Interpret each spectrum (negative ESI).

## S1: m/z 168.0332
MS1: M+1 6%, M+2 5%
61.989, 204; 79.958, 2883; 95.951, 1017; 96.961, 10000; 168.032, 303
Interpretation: C4H10NO4S-; most likely C4H11NO4S as [M-H]-. No structure assigned. Likely class: Organic sulfuric acids and derivatives. RT = 2.4 min Energy setting: 30.
Annotated peaks: 96.961 HO4S-; 168.032 C4H10NO4S- (precursor)
Structure candidates for C4H11NO4S [M-H]-, most likely first: [2-(dimethylamino)ethoxy]sulfonic acid, CN(C)CCOS(=O)(=O)O: 18%; 2-(ethylamino)ethyl hydrogen sulfate, CCNCCOS(=O)(=O)O: 7%; (2-amino-2-methylpropyl) hydrogen sulfate, CC(C)(N)COS(=O)(=O)O: 3%; not listed: 72%

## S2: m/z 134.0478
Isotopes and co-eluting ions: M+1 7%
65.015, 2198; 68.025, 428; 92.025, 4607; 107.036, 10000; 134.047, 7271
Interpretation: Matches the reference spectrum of Adenine. Formula C5H5N5, ion [M-H]-, structure Nc1ncnc2[nH]cnc12. Class: Organoheterocyclic compounds / Imidazopyrimidines. RT = 2.6 min Energy setting: 30.
Annotated peaks: 65.015 C3HN2-; 92.025 C4H2N3-; 107.036 C4H3N4-; 134.047 C5H4N5- (precursor)

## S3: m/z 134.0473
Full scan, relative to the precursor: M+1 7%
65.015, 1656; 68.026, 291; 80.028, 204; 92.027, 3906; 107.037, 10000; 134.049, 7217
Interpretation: Neutral formula C5H5N5 ([M-H]-); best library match Adenine, SMILES n1cnc(N)c2nc[nH]c12. RT = 2.5 min Energy setting: 30.
Annotated peaks: 65.015 C3HN2-; 92.027 C4H2N3-; 107.037 C4H3N4-; 134.049 C5H4N5- (precursor)

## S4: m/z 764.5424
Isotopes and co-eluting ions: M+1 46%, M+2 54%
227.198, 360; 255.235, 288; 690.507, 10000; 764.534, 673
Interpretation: Lipid PC 30:0 (C38H76NO8P, [M+CH3COO]-); chains and positions are not fixed. RT = 2.4 min Energy setting: 30.

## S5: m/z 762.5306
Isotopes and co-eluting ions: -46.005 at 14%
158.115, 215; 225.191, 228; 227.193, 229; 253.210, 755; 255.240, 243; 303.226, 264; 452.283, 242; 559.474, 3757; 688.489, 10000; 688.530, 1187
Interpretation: The ion is C40H77NO10P-. Likely class: Glycerophospholipids. This ion alone may not settle the call. RT = 2.4 min Energy setting: 30.
Annotated peaks: 559.474 C36H63O4-; 688.489 C37H71NO8P-; 688.530 C38H75NO7P-

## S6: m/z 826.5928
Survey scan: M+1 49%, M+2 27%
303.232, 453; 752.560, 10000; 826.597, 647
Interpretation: C46H85NO9P-; most likely C44H82NO7P as [M+CH3COO]-. No structure assigned. RT = 2.3 min Energy setting: 30.
Annotated peaks: 303.232 C20H31O2-; 826.597 C46H85NO9P- (precursor)

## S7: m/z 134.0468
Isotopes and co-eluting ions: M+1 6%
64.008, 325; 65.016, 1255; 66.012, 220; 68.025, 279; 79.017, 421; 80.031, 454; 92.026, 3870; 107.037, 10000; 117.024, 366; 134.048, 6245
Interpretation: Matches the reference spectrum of Adenine. Formula C5H5N5, ion [M-H]-, structure Nc1ncnc2[nH]cnc12. (Organoheterocyclic compounds / Imidazopyrimidines). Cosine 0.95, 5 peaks. RT = 2.5 min Energy setting: 30.
Annotated peaks: 92.026 C4H2N3-; 107.037 C4H3N4-; 134.048 C5H4N5- (precursor)

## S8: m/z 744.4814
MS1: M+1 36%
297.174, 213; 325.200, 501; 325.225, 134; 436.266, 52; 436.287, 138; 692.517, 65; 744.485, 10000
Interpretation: C39H71NO10P-; most likely C39H72NO10P as [M-H]-. No structure assigned. RT = 2.4 min Energy setting: 30.
Annotated peaks: 325.200 C18H29O5-; 744.485 C39H71NO10P- (precursor)
Structure candidates for C39H72NO10P [M-H]-, most likely first: CCCCCCCCCCCCCCC=COCC(COP(=O)(O)OCCN)OC(=O)CC=CCC1C(O)CC(O)C1C=CC(O)CCCCC: 39%; CCCCCCCCCCCCCCC=COC(COC(=O)CC=CCC1C(O)CC(O)C1C=CC(O)CCCCC)COP(=O)(O)OCCN: 37%; not listed: 24%

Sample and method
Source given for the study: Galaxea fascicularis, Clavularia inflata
Mass spectrometer: ABI Sciex 6600 TripleTOF
Run details: treatment: heat stress (33 °C); time: 72 h; method: HILIC, negative mode; material: whole coral holobiont; chromatography: HILIC; ACQUITY UPLC BEH Amide (100 x 2.1mm,1.7um)
Dataset: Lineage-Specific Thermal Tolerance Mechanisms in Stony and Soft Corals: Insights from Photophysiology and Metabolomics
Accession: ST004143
